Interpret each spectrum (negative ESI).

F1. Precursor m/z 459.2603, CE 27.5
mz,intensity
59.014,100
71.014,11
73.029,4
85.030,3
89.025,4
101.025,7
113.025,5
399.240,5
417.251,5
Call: C23H39O9-; most likely C23H40O9 as [M-H]-. No structure assigned.
Assigned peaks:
  59.014 C2H3O2-
  71.014 C3H3O2-
  73.029 C3H5O2-
  101.025 C4H5O3-
  113.025 C5H5O3-
  399.240 C21H35O7- (C2H4O2 lost)
  417.251 C21H37O8- (C2H2O lost)

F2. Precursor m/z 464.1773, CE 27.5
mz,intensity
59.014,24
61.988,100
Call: The ion is best explained as C19H30NO12-.
Assigned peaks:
  59.014 C2H3O2-

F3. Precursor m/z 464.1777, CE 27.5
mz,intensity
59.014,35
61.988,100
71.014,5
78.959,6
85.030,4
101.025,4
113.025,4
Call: Formula only (level 4): ion C19H30NO12-; adduct uncertain.
Assigned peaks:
  59.014 C2H3O2-
  71.014 C3H3O2-
  101.025 C4H5O3-
  113.025 C5H5O3-

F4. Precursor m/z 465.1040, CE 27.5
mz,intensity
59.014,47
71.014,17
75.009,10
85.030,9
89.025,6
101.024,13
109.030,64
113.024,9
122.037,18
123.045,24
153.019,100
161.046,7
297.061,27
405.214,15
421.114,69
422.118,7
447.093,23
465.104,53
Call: C21H21O12-; most likely C21H22O12 as [M-H]-. No structure assigned.
Assigned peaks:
  59.014 C2H3O2-
  71.014 C3H3O2-
  75.009 C2H3O3-
  85.030 C4H5O2-
  89.025 C3H5O3-
  101.024 C4H5O3-
  109.030 C6H5O2-
  113.024 C5H5O3-
  122.037 C7H6O2-•
  123.045 C7H7O2-
  153.019 C7H5O4-
  161.046 C6H9O5-
  421.114 C20H21O10- (CO2 lost)
  465.104 C21H21O12- precursor

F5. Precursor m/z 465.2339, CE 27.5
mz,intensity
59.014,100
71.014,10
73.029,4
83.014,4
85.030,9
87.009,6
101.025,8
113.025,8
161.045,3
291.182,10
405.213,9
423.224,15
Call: Composition C21H37O11-; not identified further.
Assigned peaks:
  59.014 C2H3O2-
  71.014 C3H3O2-
  73.029 C3H5O2-
  85.030 C4H5O2-
  87.009 C3H3O3-
  101.025 C4H5O3-
  113.025 C5H5O3-
  291.182 C14H27O6-
  405.213 C19H33O9- (C2H4O2 lost)
  423.224 C19H35O10- (C2H2O lost)

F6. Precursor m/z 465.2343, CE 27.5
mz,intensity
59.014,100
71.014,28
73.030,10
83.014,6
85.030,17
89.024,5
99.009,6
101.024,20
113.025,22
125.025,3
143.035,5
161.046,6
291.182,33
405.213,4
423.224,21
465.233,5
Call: Composition C21H37O11-; not identified further. Class: Fatty Acyls.
Assigned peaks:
  59.014 C2H3O2-
  71.014 C3H3O2-
  73.030 C3H5O2-
  83.014 C4H3O2-
  85.030 C4H5O2-
  89.024 C3H5O3-
  99.009 C4H3O3-
  101.024 C4H5O3-
  113.025 C5H5O3-
  143.035 C6H7O4-
  161.046 C6H9O5-
  291.182 C14H27O6-
  423.224 C19H35O10- (C2H2O lost)
  465.233 C21H37O11- precursor

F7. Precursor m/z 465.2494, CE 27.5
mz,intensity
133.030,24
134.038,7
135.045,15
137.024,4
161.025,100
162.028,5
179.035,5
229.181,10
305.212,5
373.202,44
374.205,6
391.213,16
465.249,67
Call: Composition C25H37O8-; not identified further.
Assigned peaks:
  133.030 C8H5O2-
  135.045 C8H7O2-
  161.025 C9H5O3-
  179.035 C9H7O4-
  229.181 C13H25O3-
  305.212 C19H29O3-
  391.213 C22H31O6- (C3H6O2 lost)
  465.249 C25H37O8- precursor

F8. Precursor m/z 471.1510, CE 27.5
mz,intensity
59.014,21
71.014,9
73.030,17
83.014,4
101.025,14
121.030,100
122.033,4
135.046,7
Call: C21H27O12-; most likely C21H28O12 as [M-H]-. No structure assigned.
Assigned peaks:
  59.014 C2H3O2-
  71.014 C3H3O2-
  73.030 C3H5O2-
  101.025 C4H5O3-
  121.030 C7H5O2-
  135.046 C8H7O2-

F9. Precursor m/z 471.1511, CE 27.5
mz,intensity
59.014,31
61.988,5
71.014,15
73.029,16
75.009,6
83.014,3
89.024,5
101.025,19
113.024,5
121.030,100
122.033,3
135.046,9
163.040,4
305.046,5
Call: C21H27O12-; most likely C21H28O12 as [M-H]-. No structure assigned.
Assigned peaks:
  59.014 C2H3O2-
  71.014 C3H3O2-
  73.029 C3H5O2-
  75.009 C2H3O3-
  89.024 C3H5O3-
  101.025 C4H5O3-
  113.024 C5H5O3-
  121.030 C7H5O2-
  135.046 C8H7O2-

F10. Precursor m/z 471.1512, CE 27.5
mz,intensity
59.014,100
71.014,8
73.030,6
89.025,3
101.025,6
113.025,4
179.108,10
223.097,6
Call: C21H27O12-; most likely C21H28O12 as [M-H]-. No structure assigned.
Assigned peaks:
  59.014 C2H3O2-
  71.014 C3H3O2-
  73.030 C3H5O2-
  101.025 C4H5O3-
  113.025 C5H5O3-
  179.108 C11H15O2-

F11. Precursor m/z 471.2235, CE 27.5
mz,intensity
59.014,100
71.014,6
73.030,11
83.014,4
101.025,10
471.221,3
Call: C23H35O10- fits the precursor and fragments; [M-H]- of C23H36O10. Structure not assigned.
Assigned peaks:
  59.014 C2H3O2-
  71.014 C3H3O2-
  73.030 C3H5O2-
  101.025 C4H5O3-
  471.221 C23H35O10- precursor

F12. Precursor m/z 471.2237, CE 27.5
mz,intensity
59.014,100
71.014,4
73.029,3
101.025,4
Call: Best formula C23H36O10 as [M-H]-; not identified further.
Assigned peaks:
  59.014 C2H3O2-
  101.025 C4H5O3-

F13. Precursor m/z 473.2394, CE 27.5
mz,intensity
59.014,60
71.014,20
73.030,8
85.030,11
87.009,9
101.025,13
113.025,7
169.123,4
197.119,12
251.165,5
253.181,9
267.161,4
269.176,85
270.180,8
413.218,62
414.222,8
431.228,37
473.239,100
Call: Composition C23H37O10-; not identified further.
Assigned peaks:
  59.014 C2H3O2-
  71.014 C3H3O2-
  73.030 C3H5O2-
  85.030 C4H5O2-
  87.009 C3H3O3-
  101.025 C4H5O3-
  113.025 C5H5O3-
  169.123 C10H17O2-
  197.119 C11H17O3-
  253.181 C15H25O3-
  267.161 C15H23O4-
  269.176 C15H25O4-
  413.218 C21H33O8- (C2H4O2 lost)
  473.239 C23H37O10- precursor

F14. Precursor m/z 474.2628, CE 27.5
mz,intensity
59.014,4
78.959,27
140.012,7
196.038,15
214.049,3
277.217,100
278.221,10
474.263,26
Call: [M-H]- of LPE 18:3, C23H42NO7P (rule-based lipid annotation).
Assigned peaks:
  59.014 C2H3O2-
  78.959 O3P-
  140.012 C2H7NO4P-
  196.038 C5H11NO5P-
  277.217 C18H29O2-
  474.263 C23H41NO7P- precursor

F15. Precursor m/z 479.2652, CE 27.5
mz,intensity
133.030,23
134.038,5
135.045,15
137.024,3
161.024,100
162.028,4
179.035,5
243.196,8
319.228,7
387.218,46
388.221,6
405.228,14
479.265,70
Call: Composition C26H39O8-; not identified further.
Assigned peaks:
  133.030 C8H5O2-
  135.045 C8H7O2-
  161.024 C9H5O3-
  179.035 C9H7O4-
  243.196 C14H27O3-
  479.265 C26H39O8- precursor

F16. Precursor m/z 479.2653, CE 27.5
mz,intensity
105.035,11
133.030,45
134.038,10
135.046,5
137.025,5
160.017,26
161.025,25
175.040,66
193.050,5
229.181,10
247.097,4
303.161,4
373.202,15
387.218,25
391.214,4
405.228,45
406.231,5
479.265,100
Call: Composition C26H39O8-; not identified further. Class: Cinnamic acids and derivatives.
Assigned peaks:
  105.035 C7H5O-
  133.030 C8H5O2-
  134.038 C8H6O2-•
  135.046 C8H7O2-
  137.025 C7H5O3-
  161.025 C9H5O3-
  175.040 C10H7O3-
  193.050 C10H9O4-
  229.181 C13H25O3-
  303.161 C18H23O4-
  387.218 C23H31O5- (C3H8O3 lost)
  391.214 C22H31O6- (C4H8O2 lost)
  405.228 C23H33O6- (C3H6O2 lost)
  479.265 C26H39O8- precursor

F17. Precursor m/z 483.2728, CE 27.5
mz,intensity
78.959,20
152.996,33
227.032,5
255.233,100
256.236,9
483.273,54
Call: Lipid: LPG 16:0 (C22H45O9P, [M-H]-).
Assigned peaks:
  78.959 O3P-
  152.996 C3H6O5P-
  227.032 C6H12O7P-
  255.233 C16H31O2-
  483.273 C22H44O9P- precursor

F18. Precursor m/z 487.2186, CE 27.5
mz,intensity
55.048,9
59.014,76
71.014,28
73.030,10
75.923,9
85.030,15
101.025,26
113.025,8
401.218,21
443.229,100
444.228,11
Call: C23H35O11-; most likely C23H36O11 as [M-H]-. No structure assigned.
Assigned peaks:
  59.014 C2H3O2-
  71.014 C3H3O2-
  73.030 C3H5O2-
  85.030 C4H5O2-
  101.025 C4H5O3-
  113.025 C5H5O3-
  443.229 C22H35O9- (CO2 lost)

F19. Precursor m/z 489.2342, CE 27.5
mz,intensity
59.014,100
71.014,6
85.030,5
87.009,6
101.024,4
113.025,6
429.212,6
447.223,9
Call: Composition C23H37O11-; not identified further.
Assigned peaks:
  59.014 C2H3O2-
  71.014 C3H3O2-
  85.030 C4H5O2-
  87.009 C3H3O3-
  113.025 C5H5O3-

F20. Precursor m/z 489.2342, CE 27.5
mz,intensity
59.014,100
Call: Composition C23H37O11-; not identified further.
Assigned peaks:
  59.014 C2H3O2-

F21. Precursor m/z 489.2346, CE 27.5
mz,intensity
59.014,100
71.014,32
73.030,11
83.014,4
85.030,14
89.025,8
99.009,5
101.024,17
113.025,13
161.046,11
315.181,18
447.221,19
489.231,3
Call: Composition C23H37O11-; not identified further.
Assigned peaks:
  59.014 C2H3O2-
  71.014 C3H3O2-
  73.030 C3H5O2-
  85.030 C4H5O2-
  89.025 C3H5O3-
  99.009 C4H3O3-
  101.024 C4H5O3-
  113.025 C5H5O3-
  161.046 C6H9O5-
  489.231 C23H37O11- precursor

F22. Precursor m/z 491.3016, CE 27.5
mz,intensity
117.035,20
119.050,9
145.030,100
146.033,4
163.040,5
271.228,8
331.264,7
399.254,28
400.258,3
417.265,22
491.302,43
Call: Composition C28H43O7-; not identified further.
Assigned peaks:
  117.035 C8H5O-
  119.050 C8H7O-
  145.030 C9H5O2-
  163.040 C9H7O3-
  271.228 C16H31O3-
  399.254 C25H35O4- (C3H8O3 lost)
  417.265 C25H37O5- (C3H6O2 lost)
  491.302 C28H43O7- precursor

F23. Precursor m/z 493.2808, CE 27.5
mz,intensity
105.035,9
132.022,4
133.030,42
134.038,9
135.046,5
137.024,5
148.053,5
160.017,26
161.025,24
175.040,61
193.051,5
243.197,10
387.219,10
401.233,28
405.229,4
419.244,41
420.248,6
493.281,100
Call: Composition C27H41O8-; not identified further. Class: Cinnamic acids and derivatives.
Assigned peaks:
  105.035 C7H5O-
  133.030 C8H5O2-
  134.038 C8H6O2-•
  135.046 C8H7O2-
  137.024 C7H5O3-
  161.025 C9H5O3-
  175.040 C10H7O3-
  193.051 C10H9O4-
  243.197 C14H27O3-
  387.219 C23H31O5-
  405.229 C23H33O6- (C4H8O2 lost)
  419.244 C24H35O6- (C3H6O2 lost)
  493.281 C27H41O8- precursor

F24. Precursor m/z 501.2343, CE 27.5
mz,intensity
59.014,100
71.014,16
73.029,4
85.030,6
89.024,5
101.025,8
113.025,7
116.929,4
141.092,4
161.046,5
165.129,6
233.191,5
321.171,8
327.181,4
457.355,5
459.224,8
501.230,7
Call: C24H37O11-; most likely C24H38O11 as [M-H]-. No structure assigned.
Assigned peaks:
  59.014 C2H3O2-
  71.014 C3H3O2-
  85.030 C4H5O2-
  89.024 C3H5O3-
  101.025 C4H5O3-
  113.025 C5H5O3-
  161.046 C6H9O5-
  165.129 C11H17O-
  233.191 C16H25O-
  321.171 C18H25O5-
  459.224 C22H35O10- (C2H2O lost)
  501.230 C24H37O11- precursor

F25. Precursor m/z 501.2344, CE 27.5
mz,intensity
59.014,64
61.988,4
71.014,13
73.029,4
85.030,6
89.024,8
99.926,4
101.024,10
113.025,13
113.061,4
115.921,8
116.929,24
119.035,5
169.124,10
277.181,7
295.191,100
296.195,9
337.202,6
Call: C24H37O11-; most likely C24H38O11 as [M-H]-. No structure assigned.
Assigned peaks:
  59.014 C2H3O2-
  71.014 C3H3O2-
  85.030 C4H5O2-
  89.024 C3H5O3-
  101.024 C4H5O3-
  113.025 C5H5O3-
  113.061 C6H9O2-
  119.035 C4H7O4-
  169.124 C10H17O2-
  277.181 C17H25O3-
  295.191 C17H27O4-

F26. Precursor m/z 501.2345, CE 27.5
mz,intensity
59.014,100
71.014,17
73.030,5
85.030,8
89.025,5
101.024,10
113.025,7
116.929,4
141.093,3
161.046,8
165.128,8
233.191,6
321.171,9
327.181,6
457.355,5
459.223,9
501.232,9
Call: C24H37O11-; most likely C24H38O11 as [M-H]-. No structure assigned.
Assigned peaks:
  59.014 C2H3O2-
  71.014 C3H3O2-
  73.030 C3H5O2-
  85.030 C4H5O2-
  89.025 C3H5O3-
  101.024 C4H5O3-
  113.025 C5H5O3-
  161.046 C6H9O5-
  165.128 C11H17O-
  233.191 C16H25O-
  321.171 C18H25O5-
  327.181 C17H27O6-
  501.232 C24H37O11- precursor

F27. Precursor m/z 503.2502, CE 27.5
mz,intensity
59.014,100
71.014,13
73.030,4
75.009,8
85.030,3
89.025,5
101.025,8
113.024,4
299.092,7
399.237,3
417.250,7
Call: C24H39O11-; most likely C24H40O11 as [M-H]-. No structure assigned.
Assigned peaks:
  59.014 C2H3O2-
  71.014 C3H3O2-
  73.030 C3H5O2-
  75.009 C2H3O3-
  89.025 C3H5O3-
  101.025 C4H5O3-
  113.024 C5H5O3-
  417.250 C21H37O8- (C3H2O3 lost)

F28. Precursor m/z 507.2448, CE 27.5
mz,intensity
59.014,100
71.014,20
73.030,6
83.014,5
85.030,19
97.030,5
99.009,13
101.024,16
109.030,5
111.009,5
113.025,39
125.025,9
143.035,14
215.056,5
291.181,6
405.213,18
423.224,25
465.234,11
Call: Composition C23H39O12-; not identified further.
Assigned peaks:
  59.014 C2H3O2-
  71.014 C3H3O2-
  73.030 C3H5O2-
  83.014 C4H3O2-
  85.030 C4H5O2-
  97.030 C5H5O2-
  99.009 C4H3O3-
  101.024 C4H5O3-
  109.030 C6H5O2-
  111.009 C5H3O3-
  113.025 C5H5O3-
  125.025 C6H5O3-
  143.035 C6H7O4-
  215.056 C9H11O6-
  291.181 C14H27O6-
  423.224 C19H35O10- (C4H4O2 lost)
  465.234 C21H37O11- (C2H2O lost)

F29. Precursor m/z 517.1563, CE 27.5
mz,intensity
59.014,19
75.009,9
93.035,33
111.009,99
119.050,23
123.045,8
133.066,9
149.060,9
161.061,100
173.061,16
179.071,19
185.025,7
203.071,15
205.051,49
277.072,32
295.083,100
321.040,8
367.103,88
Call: Composition C22H29O14-; not identified further.
Assigned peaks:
  59.014 C2H3O2-
  75.009 C2H3O3-
  93.035 C6H5O-
  111.009 C5H3O3-
  119.050 C8H7O-
  123.045 C7H7O2-
  133.066 C9H9O-
  149.060 C9H9O2-
  161.061 C10H9O2-
  173.061 C11H9O2-
  179.071 C10H11O3-
  203.071 C12H11O3-
  205.051 C11H9O4-
  277.072 C14H13O6-
  295.083 C14H15O7-

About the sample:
Source given for the study: Nephrolepis auriculata
Mass spectrometer: Q Exactive
Study: Reference metabolome of Nephrolepis auriculata, several tissues, redundant spectra removed
